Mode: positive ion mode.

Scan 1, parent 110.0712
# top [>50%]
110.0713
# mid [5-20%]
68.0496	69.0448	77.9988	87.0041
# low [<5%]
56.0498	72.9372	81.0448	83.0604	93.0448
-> Ion formula C5H8N3+; adduct and structure open. Retention 332 s.
Peak formulas, by exact mass: 56.0498 C3H6N+ loss of C2H2N2; 68.0496 C4H6N+ loss of CH2N2; 69.0448 C3H5N2+ loss of C2H3N; 81.0448 C4H5N2+ loss of CH3N; 83.0604 C4H7N2+ loss of HCN; 93.0448 C5H5N2+ loss of NH3; 110.0713 C5H8N3+ precursor

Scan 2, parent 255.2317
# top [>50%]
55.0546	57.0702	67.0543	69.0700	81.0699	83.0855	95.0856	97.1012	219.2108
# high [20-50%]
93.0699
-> Level 2: 16-hydroxypalmitic acid | C16H32O3 | [M+H-H2O]+ | O=C(O)CCCCCCCCCCCCCCCO Chain, branch and double-bond positions are not determined. Retention 373 s.
Peak formulas, by exact mass: 55.0546 C4H7+; 57.0702 C4H9+; 67.0543 C5H7+; 69.0700 C5H9+; 81.0699 C6H9+; 83.0855 C6H11+; 93.0699 C7H9+; 95.0856 C7H11+; 97.1012 C7H13+; 219.2108 C16H27+ loss of 2 H2O

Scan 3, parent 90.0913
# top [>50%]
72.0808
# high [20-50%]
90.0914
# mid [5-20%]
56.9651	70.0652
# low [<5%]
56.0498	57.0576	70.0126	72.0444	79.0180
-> Ion C4H12NO+, likely [M+H]+ of C4H11NO; structure open. Retention 394 s.
Possible structures for C4H11NO [M+H]+ (probability): 0.50 Dimethylethanolamine, CN(C)CCO; 0.50 other
Peak formulas, by exact mass: 72.0808 C4H10N+ loss of H2O; 90.0914 C4H12NO+ precursor

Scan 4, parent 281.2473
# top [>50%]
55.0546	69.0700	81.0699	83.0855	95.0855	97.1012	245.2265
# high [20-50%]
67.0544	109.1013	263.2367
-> Ion formula C18H33O2+; adduct and structure open. Retention 425 s.
Peak formulas, by exact mass: 55.0546 C4H7+; 67.0544 C5H7+; 69.0700 C5H9+; 81.0699 C6H9+; 83.0855 C6H11+; 95.0855 C7H11+; 97.1012 C7H13+; 109.1013 C8H13+; 245.2265 C18H29+ loss of 2 H2O; 263.2367 C18H31O+ loss of H2O

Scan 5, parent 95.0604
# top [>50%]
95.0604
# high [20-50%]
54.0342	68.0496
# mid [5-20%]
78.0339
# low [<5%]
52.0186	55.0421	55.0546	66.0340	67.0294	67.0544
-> Ion formula C5H7N2+; adduct and structure open. Retention 327 s.
Peak formulas, by exact mass: 54.0342 C3H4N+ loss of C2H3N; 66.0340 C4H4N+ loss of CH3N; 67.0294 C3H3N2+ loss of C2H4; 68.0496 C4H6N+ loss of HCN; 78.0339 C5H4N+ loss of NH3; 95.0604 C5H7N2+ precursor

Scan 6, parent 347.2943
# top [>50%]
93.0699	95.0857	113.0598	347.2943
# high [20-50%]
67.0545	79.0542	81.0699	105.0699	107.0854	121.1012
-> Ion formula C23H39O2+; adduct and structure open. Retention 414 s.
Peak formulas, by exact mass: 67.0545 C5H7+; 79.0542 C6H7+; 81.0699 C6H9+; 93.0699 C7H9+; 95.0857 C7H11+; 105.0699 C8H9+; 107.0854 C8H11+; 113.0598 C6H9O2+; 121.1012 C9H13+; 347.2943 C23H39O2+ precursor

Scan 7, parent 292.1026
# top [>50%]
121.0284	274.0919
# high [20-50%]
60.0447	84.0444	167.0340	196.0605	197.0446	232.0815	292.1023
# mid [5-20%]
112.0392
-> Ion formula C11H18NO8+; adduct and structure open. Retention 345 s.
Peak formulas, by exact mass: 60.0447 C2H6NO+; 84.0444 C4H6NO+; 112.0392 C5H6NO2+; 121.0284 C7H5O2+; 167.0340 C8H7O4+; 196.0605 C9H10NO4+ loss of C2H8O4; 197.0446 C9H9O5+ loss of C2H9NO3; 232.0815 C9H14NO6+ loss of C2H4O2; 274.0919 C11H16NO7+ loss of H2O; 292.1023 C11H18NO8+ precursor

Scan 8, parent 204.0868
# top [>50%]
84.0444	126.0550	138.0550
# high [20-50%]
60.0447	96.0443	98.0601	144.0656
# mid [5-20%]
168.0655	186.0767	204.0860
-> C8H15NO6, seen as [M+H-H2O]+. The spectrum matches N-acetylglucosamine, CC(O)=NC1C(O)OC(CO)C(O)C1O (MSI level 2). The isomer N-Acetyl-D-Mannosamine (CC(=O)NC(C=O)C(O)C(O)C(O)CO) fits about as well. Retention 348 s.
Peak formulas, by exact mass: 60.0447 C2H6NO+; 84.0444 C4H6NO+; 96.0443 C5H6NO+; 98.0601 C5H8NO+; 126.0550 C6H8NO2+ loss of C2H6O3; 138.0550 C7H8NO2+ loss of CH6O3; 144.0656 C6H10NO3+ loss of C2H4O2; 168.0655 C8H10NO3+ loss of 2 H2O; 186.0767 C8H12NO4+ loss of H2O; 204.0860 C8H14NO5+ precursor

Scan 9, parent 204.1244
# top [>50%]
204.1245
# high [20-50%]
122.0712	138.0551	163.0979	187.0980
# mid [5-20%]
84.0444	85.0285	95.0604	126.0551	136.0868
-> Ion formula C10H14N5+; adduct and structure open. Retention 328 s.
Peak formulas, by exact mass: 95.0604 C5H7N2+; 122.0712 C6H8N3+ loss of C4H6N2; 136.0868 C7H10N3+ loss of C3H4N2; 163.0979 C8H11N4+ loss of C2H3N; 187.0980 C10H11N4+ loss of NH3; 204.1245 C10H14N5+ precursor

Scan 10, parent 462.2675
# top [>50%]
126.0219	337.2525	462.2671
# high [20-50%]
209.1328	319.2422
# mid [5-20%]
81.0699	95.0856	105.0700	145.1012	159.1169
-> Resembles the [M+H-2H2O]+ spectrum of Taurocholic acid (CC(CCC(=O)NCCS(=O)(=O)O)C1CCC2C3C(O)CC4CC(O)CCC4(C)C3CC(O)C12C, m/z 480.2778); the precursor differs by -H2O. That gives C26H40NO4S+. Treat the relationship as a lead only. Retention 343 s.
Peak formulas, by exact mass: 81.0699 C6H9+; 95.0856 C7H11+; 105.0700 C8H9+; 126.0219 C2H8NO3S+; 145.1012 C11H13+; 159.1169 C12H15+; 209.1328 C16H17+; 319.2422 C24H31+; 337.2525 C24H33O+; 462.2671 C26H40NO4S+ precursor

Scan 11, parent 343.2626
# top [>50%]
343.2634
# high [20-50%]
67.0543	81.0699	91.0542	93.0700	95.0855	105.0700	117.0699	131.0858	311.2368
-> Ion formula C23H35O2+; adduct and structure open. Retention 412 s.
Peak formulas, by exact mass: 67.0543 C5H7+; 81.0699 C6H9+; 91.0542 C7H7+; 93.0700 C7H9+; 95.0855 C7H11+; 105.0700 C8H9+; 117.0699 C9H9+; 131.0858 C10H11+; 311.2368 C22H31O+ loss of CH4O; 343.2634 C23H35O2+ precursor

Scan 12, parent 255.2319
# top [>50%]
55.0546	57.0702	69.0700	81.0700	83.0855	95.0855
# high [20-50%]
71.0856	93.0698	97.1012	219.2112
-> Ion formula C16H31O2+; adduct and structure open. Retention 406 s.
Peak formulas, by exact mass: 55.0546 C4H7+; 57.0702 C4H9+; 69.0700 C5H9+; 71.0856 C5H11+; 81.0700 C6H9+; 83.0855 C6H11+; 93.0698 C7H9+; 95.0855 C7H11+; 97.1012 C7H13+; 219.2112 C16H27+ loss of 2 H2O

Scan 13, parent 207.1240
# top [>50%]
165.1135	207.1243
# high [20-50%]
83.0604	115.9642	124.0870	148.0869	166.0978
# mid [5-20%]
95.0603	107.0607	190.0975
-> Ion C10H15N4O+, likely [M+H]+ of C10H14N4O; structure open. Retention 333 s.
Peak formulas, by exact mass: 83.0604 C4H7N2+; 95.0603 C5H7N2+; 107.0607 C6H7N2+; 124.0870 C6H10N3+ loss of C4H5NO; 148.0869 C8H10N3+ loss of C2H5NO; 165.1135 C8H13N4+ loss of C2H2O; 166.0978 C8H12N3O+ loss of C2H3N; 190.0975 C10H12N3O+ loss of NH3; 207.1243 C10H15N4O+ precursor

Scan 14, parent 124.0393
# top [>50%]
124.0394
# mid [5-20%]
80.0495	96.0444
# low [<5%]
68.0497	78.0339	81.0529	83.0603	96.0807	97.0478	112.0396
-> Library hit: nicotinic acid; C6H5NO2; [M+H]+; O=C(O)c1cccnc1. Could also be Isonicotinic acid (O=C(O)c1ccncc1). Retention 379 s.
Peak formulas, by exact mass: 68.0497 C4H6N+ loss of C2O2; 78.0339 C5H4N+ loss of CH2O2; 80.0495 C5H6N+ loss of CO2; 96.0444 C5H6NO+ loss of CO; 124.0394 C6H6NO2+ precursor

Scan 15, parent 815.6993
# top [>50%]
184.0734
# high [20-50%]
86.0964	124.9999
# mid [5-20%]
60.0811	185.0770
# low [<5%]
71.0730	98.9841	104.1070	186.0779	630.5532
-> sphingomyelin; SM 42:1;O2; C47H95N2O6P; [M+H]+. Sum composition; the individual chains are not resolved. Retention 334 s.
Peak formulas, by exact mass: 60.0811 C3H10N+; 86.0964 C5H12N+; 124.9999 C2H6O4P+; 184.0734 C5H15NO4P+

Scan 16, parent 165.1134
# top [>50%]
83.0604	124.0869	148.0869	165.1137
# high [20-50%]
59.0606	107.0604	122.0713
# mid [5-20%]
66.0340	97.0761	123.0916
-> Ion formula C8H13N4+; adduct and structure open. Retention 334 s.
Peak formulas, by exact mass: 59.0606 C2H7N2+; 66.0340 C4H4N+ loss of C4H9N3; 83.0604 C4H7N2+ loss of C4H6N2; 97.0761 C5H9N2+ loss of C3H4N2; 107.0604 C6H7N2+ loss of C2H6N2; 122.0713 C6H8N3+ loss of C2H5N; 123.0916 C7H11N2+ loss of CH2N2; 124.0869 C6H10N3+ loss of C2H3N; 148.0869 C8H10N3+ loss of NH3; 165.1137 C8H13N4+ precursor

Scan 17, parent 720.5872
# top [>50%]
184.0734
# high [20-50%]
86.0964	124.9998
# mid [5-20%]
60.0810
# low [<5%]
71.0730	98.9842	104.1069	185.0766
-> [M+H]+ of PC O-32:0, C40H82NO7P (rule-based lipid annotation). Retention 334 s.
Peak formulas, by exact mass: 60.0810 C3H10N+; 86.0964 C5H12N+; 124.9998 C2H6O4P+; 184.0734 C5H15NO4P+

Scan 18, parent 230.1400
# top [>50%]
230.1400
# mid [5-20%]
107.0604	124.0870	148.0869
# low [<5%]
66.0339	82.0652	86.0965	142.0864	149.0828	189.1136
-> Ion formula C12H16N5+; adduct and structure open. Retention 347 s.
Peak formulas, by exact mass: 66.0339 C4H4N+; 82.0652 C5H8N+; 86.0965 C5H12N+; 107.0604 C6H7N2+; 124.0870 C6H10N3+; 148.0869 C8H10N3+ loss of C4H6N2; 149.0828 C7H9N4+ loss of C5H7N; 189.1136 C10H13N4+ loss of C2H3N; 230.1400 C12H16N5+ precursor

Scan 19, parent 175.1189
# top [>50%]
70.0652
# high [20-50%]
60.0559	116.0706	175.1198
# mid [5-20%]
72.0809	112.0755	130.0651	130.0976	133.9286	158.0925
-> Ion C6H15N4O2+, likely [M+H]+ of C6H14N4O2; structure open. Likely class: Carboxylic acids and derivatives. Retention 340 s.
Possible structures for C6H14N4O2 [M+H]+ (probability): 0.39 Arginine, NC(N)=NCCCC(N)C(=O)O; 0.61 other
Peak formulas, by exact mass: 70.0652 C4H8N+; 72.0809 C4H10N+; 116.0706 C5H10NO2+ loss of CH5N3; 130.0976 C5H12N3O+ loss of CH3NO; 158.0925 C6H12N3O2+ loss of NH3; 175.1198 C6H15N4O2+ precursor

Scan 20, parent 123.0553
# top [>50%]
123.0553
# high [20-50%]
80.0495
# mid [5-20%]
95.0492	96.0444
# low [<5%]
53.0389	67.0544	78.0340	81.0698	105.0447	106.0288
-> Formula C6H6N2O, ion [M+H]+. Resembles Nicotinamide (N=C(O)c1cccnc1) but not peak for peak; possibly an isomer. The spectrum does not separate it from Isonicotinamide (NC(=O)c1ccncc1). Retention 342 s.
Peak formulas, by exact mass: 53.0389 C4H5+ loss of C2H2N2O; 78.0340 C5H4N+ loss of CH3NO; 80.0495 C5H6N+ loss of HNCO; 96.0444 C5H6NO+ loss of HCN; 106.0288 C6H4NO+ loss of NH3; 123.0553 C6H7N2O+ precursor

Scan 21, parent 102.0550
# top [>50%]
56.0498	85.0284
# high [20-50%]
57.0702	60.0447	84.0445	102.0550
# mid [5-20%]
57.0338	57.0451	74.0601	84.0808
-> Ion formula C4H8NO2+; adduct and structure open. Retention 344 s.
Possible structures (probability): 0.12 Homoserine lactone, NC1CCOC1=O as [M+H]+; 0.06 2-aminobut-3-enoic acid, C=CC(N)C(=O)O as [M+H]+; 0.05 4-aminooxolan-2-one, NC1COC(=O)C1 as [M+H]+; 0.05 .gamma.-Amino-.beta.-hydroxybutyric acid, NCC(O)CC(=O)O as [M+H-H2O]+; 0.04 5-aminooxolan-2-one, NC1CCC(=O)O1 as [M+H]+; 0.68 other
Peak formulas, by exact mass: 56.0498 C3H6N+ loss of CH2O2; 57.0338 C3H5O+ loss of CH3NO; 60.0447 C2H6NO+ loss of C2H2O; 74.0601 C3H8NO+ loss of CO; 84.0445 C4H6NO+ loss of H2O; 85.0284 C4H5O2+ loss of NH3; 102.0550 C4H8NO2+ precursor

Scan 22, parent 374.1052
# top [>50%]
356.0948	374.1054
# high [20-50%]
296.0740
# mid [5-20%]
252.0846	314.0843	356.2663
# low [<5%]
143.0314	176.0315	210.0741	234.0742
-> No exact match. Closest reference: N-acetylneuraminate, CC(=O)NC1C(O)CC(O)(C(=O)O)OC1C(O)C(O)CO ([M+Na]+ 332.0952), shifted by +42.0106 (+C2H2O). Likely C13H21NO10, observed as [M+Na]+. Reads as an acetyl group added. Treat the relationship as a lead only. Retention 348 s.
Peak formulas, by exact mass: 143.0314 C4H8NaO4+; 176.0315 C7H7NNaO3+; 210.0741 C8H13NNaO4+; 234.0742 C10H13NNaO4+; 252.0846 C10H15NNaO5+; 296.0740 C11H15NNaO7+ loss of C2H6O3; 314.0843 C11H17NNaO8+ loss of C2H4O2; 356.0948 C13H19NNaO9+ loss of H2O; 374.1054 C13H21NNaO10+ precursor

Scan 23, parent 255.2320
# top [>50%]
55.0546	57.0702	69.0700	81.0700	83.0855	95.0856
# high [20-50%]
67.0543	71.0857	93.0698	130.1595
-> Putatively 16-hydroxypalmitic acid (C16H32O3, [M+H-H2O]+): O=C(O)CCCCCCCCCCCCCCCO The spectrum does not place double bonds or branches. Retention 351 s.
Peak formulas, by exact mass: 55.0546 C4H7+; 57.0702 C4H9+; 67.0543 C5H7+; 69.0700 C5H9+; 71.0857 C5H11+; 81.0700 C6H9+; 83.0855 C6H11+; 93.0698 C7H9+; 95.0856 C7H11+

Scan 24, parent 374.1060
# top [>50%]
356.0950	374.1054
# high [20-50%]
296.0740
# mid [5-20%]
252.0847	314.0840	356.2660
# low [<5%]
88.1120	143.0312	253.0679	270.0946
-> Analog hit: N-acetylneuraminate | CC(=O)NC1C(O)CC(O)(C(=O)O)OC1C(O)C(O)CO | [M+Na]+ | delta +42.0106 | +C2H2O. So [M+Na]+ of C13H21NO10. Treat the relationship as a lead only. Retention 421 s.
Peak formulas, by exact mass: 143.0312 C4H8NaO4+; 252.0847 C10H15NNaO5+; 253.0679 C10H14NaO6+; 270.0946 C10H17NNaO6+; 296.0740 C11H15NNaO7+ loss of C2H6O3; 314.0840 C11H17NNaO8+ loss of C2H4O2; 356.0950 C13H19NNaO9+ loss of H2O; 374.1054 C13H21NNaO10+ precursor

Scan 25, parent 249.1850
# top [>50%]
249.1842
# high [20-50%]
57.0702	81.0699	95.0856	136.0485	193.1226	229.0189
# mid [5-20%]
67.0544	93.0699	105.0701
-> Ion formula C16H25O2+; adduct and structure open. Retention 403 s.
Peak formulas, by exact mass: 57.0702 C4H9+; 67.0544 C5H7+; 81.0699 C6H9+; 93.0699 C7H9+; 95.0856 C7H11+; 105.0701 C8H9+; 193.1226 C12H17O2+ loss of C4H8; 249.1842 C16H25O2+ precursor

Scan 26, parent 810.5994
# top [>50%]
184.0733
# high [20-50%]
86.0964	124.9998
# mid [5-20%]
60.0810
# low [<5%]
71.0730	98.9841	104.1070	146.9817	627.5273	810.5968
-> Ion C46H85NO8P+, likely [M+H]+ of C46H84NO8P; structure open. Retention 336 s.
Peak formulas, by exact mass: 60.0810 C3H10N+; 86.0964 C5H12N+; 124.9998 C2H6O4P+; 184.0733 C5H15NO4P+; 810.5968 C46H85NO8P+ precursor

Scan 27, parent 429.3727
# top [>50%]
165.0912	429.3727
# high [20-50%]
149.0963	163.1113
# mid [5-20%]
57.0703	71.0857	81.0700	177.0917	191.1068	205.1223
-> Ion formula C29H49O2+; adduct and structure open. Retention 326 s.
Possible structures for C29H48O2 [M+H]+ (probability): 0.26 Cc1c(C)c2c(c(C)c1O)CCC(C)(C=CCC(C)CCCC(C)CCCC(C)C)O2; 0.74 other
Peak formulas, by exact mass: 57.0703 C4H9+; 71.0857 C5H11+; 81.0700 C6H9+; 149.0963 C10H13O+; 163.1113 C11H15O+; 165.0912 C10H13O2+; 177.0917 C11H13O2+; 191.1068 C12H15O2+; 205.1223 C13H17O2+; 429.3727 C29H49O2+ precursor

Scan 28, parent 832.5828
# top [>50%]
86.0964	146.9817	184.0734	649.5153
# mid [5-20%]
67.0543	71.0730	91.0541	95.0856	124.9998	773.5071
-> Tentative composition C46H84NNaO8P+. Likely class: Glycerophospholipids. Retention 331 s.
Peak formulas, by exact mass: 67.0543 C5H7+; 86.0964 C5H12N+; 91.0541 C7H7+; 95.0856 C7H11+; 146.9817 C2H5NaO4P+; 773.5071 C43H75NaO8P+ loss of C3H9N

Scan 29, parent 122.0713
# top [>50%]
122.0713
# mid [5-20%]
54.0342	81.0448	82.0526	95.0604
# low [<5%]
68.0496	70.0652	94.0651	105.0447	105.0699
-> Ion formula C6H8N3+; adduct and structure open. Retention 329 s.
Peak formulas, by exact mass: 54.0342 C3H4N+ loss of C3H4N2; 68.0496 C4H6N+ loss of C2H2N2; 81.0448 C4H5N2+ loss of C2H3N; 95.0604 C5H7N2+ loss of HCN; 105.0447 C6H5N2+ loss of NH3; 122.0713 C6H8N3+ precursor

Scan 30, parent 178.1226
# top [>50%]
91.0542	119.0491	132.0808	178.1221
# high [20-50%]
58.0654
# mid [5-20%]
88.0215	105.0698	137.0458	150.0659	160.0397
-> Ion formula C11H16NO+; adduct and structure open. Retention 340 s.
Peak formulas, by exact mass: 58.0654 C3H8N+; 91.0542 C7H7+ loss of C4H9NO; 105.0698 C8H9+ loss of C3H7NO; 119.0491 C8H7O+ loss of C3H9N; 132.0808 C9H10N+ loss of C2H6O; 178.1221 C11H16NO+ precursor

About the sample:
Species: Mus musculus
Acquired on: Q Exactive
Run details: health: healthy; treatment: uninfected control; setting: ileum; time: 89 days post infection; distance from anus: 15 cm; method: C8 reverse phase, positive mode, Q Exactive ddMS2; material: small intestine tissue
Study: Mice GIMap Small-Intestine Positive
